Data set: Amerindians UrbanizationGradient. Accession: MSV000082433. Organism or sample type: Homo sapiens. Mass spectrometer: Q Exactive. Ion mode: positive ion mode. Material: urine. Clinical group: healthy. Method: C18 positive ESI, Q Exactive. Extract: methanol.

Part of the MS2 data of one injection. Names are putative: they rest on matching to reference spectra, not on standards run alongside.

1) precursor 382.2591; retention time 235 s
60.0813; 229 = C3H10N+
81.0701; 176 = C6H9+
85.0286; 326 = C4H5O2+
91.0544; 163 = C7H7+
95.0857; 256 = C7H11+
119.0857; 299 = C9H11+
133.1013; 148 = C10H13+
161.1327; 318 = C12H17+
213.0760; 166 = C10H13O5+
382.2593; 999 = C21H36NO5+ (precursor)
ID: Lipid: CAR 14:3;O (C21H35NO5, [M+H]+). The places of the oxygens and of any double bond are not determined.

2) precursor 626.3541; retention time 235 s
76.0396; 305 = C2H6NO2+
135.1169; 76 = C10H15+
158.0814; 78 = C7H12NO3+
161.1327; 71 = C12H17+
215.1796; 109 = C16H23+
321.2577; 173 = C24H33+
339.2687; 279 = C24H35O+
414.3007; 999 = C26H40NO3+
415.3041; 98
432.3111; 254 = C26H42NO4+
ID: Ion C32H52NO11+, likely [M+H]+ of C32H51NO11; structure open. Class: Steroids and steroid derivatives. (p = 0.97).
Chance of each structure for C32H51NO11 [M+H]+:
- 17% Glycochenodeoxycholic acid 3-glucuronide, CC(CCC(=O)NCC(=O)O)C1CCC2C3C(O)CC4CC(OC5OC(C(=O)O)C(O)C(O)C5O)CCC4(C)C3CCC12C
- 12% CC(CCC(=O)NCC(=O)O)C1CCC2C3CCC4CC(OC5OC(C(=O)O)C(O)C(O)C5O)CCC4(C)C3CC(O)C12C (in silico)
- 71% not listed

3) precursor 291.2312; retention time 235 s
81.0701; 104 = C6H9+
133.1013; 117 = C10H13+
135.1169; 151 = C10H15+
147.1170; 121 = C11H15+
159.1171; 108 = C12H15+
173.1328; 111 = C13H17+
199.1484; 234
215.1799; 344 = C16H23+
255.2109; 999 = C19H27+
273.2212; 205 = C19H29O+
ID: The ion is C19H31O2+. Class: Steroids and steroid derivatives. (p = 1.00)

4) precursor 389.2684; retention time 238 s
227.1435; 152 = C16H19O+
235.1485; 171
245.1537; 200 = C16H21O2+
253.1587; 178
271.1694; 220 = C18H23O2+
317.2262; 242 = C24H29+
335.2368; 715 = C24H31O+
353.2478; 999 = C24H33O2+
371.2583; 442 = C24H35O3+
389.2705; 172 = C24H37O4+ (precursor)
ID: The ion is C24H37O4+. Class: Steroids and steroid derivatives. (p = 1.00)

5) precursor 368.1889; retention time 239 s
79.0545; 368 = C6H7+
91.0543; 469 = C7H7+
93.0700; 330 = C7H9+
105.0700; 299 = C8H9+
117.0699; 480 = C9H9+
119.0856; 295 = C9H11+
122.0271; 999 = C3H8NO2S+
131.0856; 553 = C10H11+
145.1013; 381 = C11H13+
187.1483; 563 = C14H19+
ID: Ion C19H30NO4S+, likely [M+H]+ of C19H29NO4S; structure open. (p = 0.81)

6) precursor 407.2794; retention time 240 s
147.1168; 99 = C11H15+
197.1326; 119 = C15H17+
213.1641; 178 = C16H21+
243.1378; 447
307.2415; 431 = C23H31+
335.2370; 277 = C24H31O+
353.2478; 999 = C24H33O2+
354.2510; 94
371.2581; 278 = C24H35O3+
389.2682; 151 = C24H37O4+
ID: Putatively 3-alpha-7-beta-12-keto (C24H38O5, [M+H]+): CC(CCC(=O)O)C1CCC2C3C(O)CC4CC(O)CCC4(C)C3CC(=O)C12C. Compound class: Lipids and lipid-like molecules / Steroids and steroid derivatives.

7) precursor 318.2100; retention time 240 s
77.0058; 999 = C2H5OS+
81.0701; 71 = C6H9+
91.0542; 151 = C7H7+
94.0322; 988 = C2H8NOS+
95.0856; 82 = C7H11+
194.1176; 191
216.0759; 283
241.1797; 64 = C14H25O3+
300.1047; 707
301.1081; 96
ID: The ion is C16H32NO3S+. (p = 0.96)

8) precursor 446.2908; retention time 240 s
76.0395; 285 = C2H6NO2+
95.0856; 200 = C7H11+
145.1014; 194 = C11H13+
307.2411; 338 = C23H31+
317.2267; 205 = C24H29+
335.2368; 730 = C24H31O+
353.2477; 999 = C24H33O2+
371.2583; 841 = C24H35O3+
428.2792; 416 = C26H38NO4+
446.2913; 482 = C26H40NO5+ (precursor)
ID: Level 3: related to the [M+H-H2O]+ ion of glycohyocholic acid, CC(CCC(=O)NCC(=O)O)C1CCC2C3C(O)C(O)C4CC(O)CCC4(C)C3CCC12C, with -H2 (-2.0157 Da). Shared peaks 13, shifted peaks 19. That gives C26H40NO5+. The scaffold is a hypothesis.

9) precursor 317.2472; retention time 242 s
77.0058; 165
85.0285; 231 = C4H5O2+
94.0322; 172
95.0856; 202 = C7H11+
99.0441; 999 = C5H7O2+
161.1327; 165 = C12H17+
281.2260; 345 = C21H29+
299.2363; 570 = C21H31O+
300.1048; 328
317.2477; 713 = C21H33O2+ (precursor)
ID: The ion is C21H33O2+. (p = 1.00)

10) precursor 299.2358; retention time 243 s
81.0701; 142 = C6H9+
95.0855; 166 = C7H11+
109.1012; 133 = C8H13+
111.0805; 158 = C7H11O+
121.1012; 126 = C9H13+
135.1168; 154 = C10H15+
147.1169; 164 = C11H15+
161.1326; 145 = C12H17+
281.2259; 588 = C21H29+
299.2362; 999 = C21H31O+ (precursor)
ID: The ion is C21H31O+. Class: Steroids and steroid derivatives. (p = 1.00)

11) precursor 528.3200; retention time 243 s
111.0804; 69 = C7H11O+
141.0182; 81 = C6H5O4+
255.2106; 45 = C19H27+
257.2262; 74 = C19H29+
271.2417; 89 = C20H31+
281.2259; 288 = C21H29+
299.2363; 999 = C21H31O+
300.2396; 82
317.2472; 262 = C21H33O2+
335.2578; 70 = C21H35O3+
ID: Ion C27H46NO9+, likely [M+NH4]+ of C27H42O9; structure open. Class: Steroids and steroid derivatives. (p = 0.93)

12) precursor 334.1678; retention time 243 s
69.0702; 394 = C5H9+
76.0218; 623 = C2H6NS+
83.0857; 206 = C6H11+
118.0321; 999 = C4H8NOS+
130.0498; 225 = C5H8NO3+
135.1168; 206 = C10H15+
146.0270; 903 = C5H8NO2S+
153.1274; 898 = C10H17O+
228.1416; 705 = C12H22NOS+
288.1625; 237 = C14H26NO3S+
ID: Ion C15H28NO5S+, likely [M+H]+ of C15H27NO5S; structure open. Class: Carboxylic acids and derivatives. (p = 0.99).
Chance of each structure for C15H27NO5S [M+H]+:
- 11% CCCCCCCC(CC(=O)O)SCC(NC(C)=O)C(=O)O (in silico)
- 4% CCCCCCCC(O)CC(=O)SCC(NC(C)=O)C(=O)O (in silico)
- 85% not listed

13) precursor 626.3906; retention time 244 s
81.0701; 91 = C6H9+
97.0648; 337 = C6H9O+
109.1012; 149 = C8H13+
141.0182; 242 = C6H5O4+
149.0963; 109 = C10H13O+
177.1274; 200 = C12H17O+
379.3007; 191
397.3102; 541 = C27H41O2+
415.3210; 915 = C27H43O3+
433.3315; 999 = C27H45O4+
ID: Ion C33H56NO10+, likely [M+NH4]+ of C33H52O10; structure open. Class: Steroids and steroid derivatives. (p = 0.93)

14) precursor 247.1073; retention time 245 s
81.0701; 93 = C6H9+
84.0445; 658 = C4H6NO+
91.0543; 999 = C7H7+
102.0551; 124 = C4H8NO2+
124.0870; 244
129.0658; 659 = C5H9N2O2+
130.0505; 132 = C5H8NO3+
130.0650; 437 = C9H8N+
136.0757; 739 = C8H10NO+
171.0634; 126
ID: Ion C13H15N2O3+, likely [M+H]+ of C13H14N2O3; structure open. Class: Carboxylic acids and derivatives. (p = 0.87).
Chance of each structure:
- 42% Antineoplaston A10, O=C1CCC(NC(=O)Cc2ccccc2)C(=O)N1 as [M+H]+
- 39% Phenylacetylglutamine, NC(=O)CCC(NC(=O)Cc1ccccc1)C(=O)O as [M+H-H2O]+
- 19% not listed

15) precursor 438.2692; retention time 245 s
57.0703; 120 = C4H9+
69.0702; 129 = C5H9+
95.0855; 135 = C7H11+
109.1012; 131 = C8H13+
121.1011; 136 = C9H13+
135.1167; 206 = C10H15+
141.0181; 307 = C6H5O4+
191.1794; 622 = C14H23+
209.1900; 679 = C14H25O+
227.2006; 999 = C14H27O2+
ID: Ion C20H40NO9+, likely [M+NH4]+ of C20H36O9; structure open. Class: Fatty Acyls. (p = 0.99)

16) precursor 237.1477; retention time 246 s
81.0700; 186 = C6H9+
95.0856; 289 = C7H11+
107.0855; 225 = C8H11+
135.0804; 656 = C9H11O+
150.0075; 923
168.0180; 356
173.0235; 351
181.0860; 999 = C10H13O3+
219.1382; 406 = C14H19O2+
237.1476; 624 = C14H21O3+ (precursor)
ID: The ion is C14H21O3+. (p = 1.00)

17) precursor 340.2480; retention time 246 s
58.0656; 750 = C3H8N+
59.0734; 845
60.0812; 102 = C3H10N+
81.0700; 96 = C6H9+
85.0285; 999 = C4H5O2+
95.0855; 144 = C7H11+
144.1019; 59 = C7H14NO2+
179.1429; 52 = C12H19O+
281.1741; 70 = C16H25O4+
340.2483; 411 = C19H34NO4+ (precursor)
ID: Lipid: CAR 12:2 (C19H33NO4, [M+H]+).

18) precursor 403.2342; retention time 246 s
69.0702; 335 = C5H9+
81.0701; 290 = C6H9+
85.0285; 296 = C4H5O2+
95.0855; 408 = C7H11+
109.1013; 358 = C8H13+
121.1011; 434 = C9H13+
135.1169; 436 = C10H15+
159.0289; 701 = C6H7O5+
191.1794; 999 = C14H23+
209.1900; 828 = C14H25O+
ID: The ion is C20H35O8+. (p = 0.97)

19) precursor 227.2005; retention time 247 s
57.0704; 566 = C4H9+
69.0702; 999 = C5H9+
81.0700; 433 = C6H9+
83.0857; 620 = C6H11+
95.0855; 524 = C7H11+
97.1012; 492 = C7H13+
109.1012; 406 = C8H13+
121.1011; 505 = C9H13+
135.1168; 675
191.1794; 717 = C14H23+
ID: The ion is C14H27O2+. (p = 1.00)

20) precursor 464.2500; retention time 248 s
97.1012; 157 = C7H13+
109.1012; 165 = C8H13+
123.1169; 186 = C9H15+
133.1012; 177 = C10H13+
189.1638; 861 = C14H21+
207.1745; 980 = C14H23O+
225.1850; 241 = C14H25O2+
235.1694; 560 = C15H23O2+
253.1797; 999 = C15H25O3+
271.1902; 686 = C15H27O4+
ID: Ion C21H38NO10+, likely [M+NH4]+ of C21H34O10; structure open. (p = 0.95)

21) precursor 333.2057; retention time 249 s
69.0702; 422 = C5H9+
76.0219; 377
95.0854; 448 = C7H11+
105.0334; 929 = C7H5O+
118.0321; 582
121.0649; 525 = C8H9O+
146.0270; 593
153.1273; 405 = C10H17O+
315.1956; 491 = C20H27O3+
333.2058; 999 = C20H29O4+ (precursor)
ID: The ion is C20H29O4+. (p = 1.00)

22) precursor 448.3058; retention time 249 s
145.1012; 467 = C11H13+
149.1326; 207 = C11H17+
199.1481; 113 = C15H19+
215.1796; 114 = C16H23+
309.2571; 999 = C23H33+
337.2523; 294 = C24H33O+
355.2634; 525 = C24H35O2+
373.2741; 146 = C24H37O3+
430.2952; 181 = C26H40NO4+
448.3056; 298 = C26H42NO5+ (precursor)
ID: The ion is C26H42NO5+. Class: Steroids and steroid derivatives. (p = 1.00)

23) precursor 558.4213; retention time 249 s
57.0340; 70 = C3H5O+
59.0496; 999 = C3H7O+
117.0911; 400 = C6H13O2+
175.1330; 158 = C9H19O3+
233.1748; 50 = C12H25O4+
ID: [M+NH4]+ of C27H56O10: PPG (9), CC(O)COC(C)COC(C)COC(C)COC(C)COC(C)COC(C)COC(C)COC(C)CO. Class: Organooxygen compounds. (p = 0.97).
Chance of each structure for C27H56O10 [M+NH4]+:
- 97% PPG (9), CC(O)COC(C)COC(C)COC(C)COC(C)COC(C)COC(C)COC(C)COC(C)CO
- 3% not listed

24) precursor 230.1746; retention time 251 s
81.0701; 534 = C6H9+
95.0856; 619 = C7H11+
119.0857; 362 = C9H11+
121.1012; 800 = C9H13+
139.1118; 304 = C9H15O+
142.1591; 683
145.1015; 462 = C11H13+
147.1169; 377 = C11H15+
163.1118; 999 = C11H15O+
181.1222; 613 = C11H17O2+
ID: The ion is C12H24NO3+. (p = 1.00)

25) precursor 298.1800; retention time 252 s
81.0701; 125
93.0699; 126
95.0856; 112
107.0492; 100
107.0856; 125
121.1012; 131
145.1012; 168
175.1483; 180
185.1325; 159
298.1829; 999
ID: Unassigned.

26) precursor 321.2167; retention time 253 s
122.0964; 394 = C8H12N+
126.0913; 54 = C7H12NO+
164.1070; 62 = C10H14NO+
196.1332; 999 = C11H18NO2+
197.1366; 42
247.1804; 68 = C15H23N2O+
321.2171; 116 = C18H29N2O3+ (precursor)
ID: Ion C18H29N2O3+, likely [M+H]+ of C18H28N2O3; structure open. (p = 0.86)

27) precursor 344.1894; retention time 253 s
77.0058; 86 = C2H5OS+
94.0322; 76 = C2H8NOS+
97.0107; 120 = C5H5S+
111.0263; 215 = C6H7S+
194.1904; 109 = C13H24N+
209.1359; 508 = C13H21S+
240.1959; 269 = C14H26NO2+
240.2324; 178 = C15H30NO+
255.1412; 85 = C14H23O2S+
344.1892; 999 = C17H30NO4S+ (precursor)
ID: The ion is C17H30NO4S+. Class: Carboxylic acids and derivatives. (p = 0.92)

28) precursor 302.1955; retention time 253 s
57.0704; 86 = C4H9+ (*CCCC)
71.0859; 129 = C5H11+ (*CCCCC)
81.0701; 89 = C6H9+
84.0446; 369 = C4H6NO+
85.0285; 163
95.0856; 110 = C7H11+
102.0550; 300 = C4H8NO2+
130.0500; 999 = C5H8NO3+
148.0605; 988 = C5H10NO4+ (*NC(CCC(=O)O)C(=O)O)
155.1430; 91 = C10H19O+ (*C(=O)CCCCCCCCC)
ID: Putatively Glu-C10:0 (C15H27NO5, [M+H]+): CCCCCCCCCC(=O)NC(CCC(=O)O)C(=O)O

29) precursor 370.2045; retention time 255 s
81.0701; 307 = C6H9+
91.0543; 333 = C7H7+
105.0699; 545 = C8H9+
119.0855; 639 = C9H11+
122.0270; 999 = C3H8NO2S+
133.1012; 459 = C10H13+
147.1170; 310 = C11H15+
149.0963; 381 = C10H13O+
189.1638; 822 = C14H21+
370.2047; 349 = C19H32NO4S+ (precursor)
ID: Ion C19H32NO4S+, likely [M+H]+ of C19H31NO4S; structure open. (p = 0.92).
Chance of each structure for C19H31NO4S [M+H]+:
- 14% CCCCCCCC=CC=CC=CC(CC(=O)O)SCC(N)C(=O)O (in silico)
- 86% not listed

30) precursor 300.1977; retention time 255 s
69.0702; 199 = C5H9+
79.0545; 240 = C6H7+
81.0701; 372 = C6H9+
93.0700; 438 = C7H9+
95.0856; 271 = C7H11+
107.0856; 366 = C8H11+
121.1012; 318 = C9H13+
163.1483; 999 = C12H19+
254.0338; 270
283.1723; 409 = C16H27O2S+
ID: The ion is C16H30NO2S+. (p = 0.93)
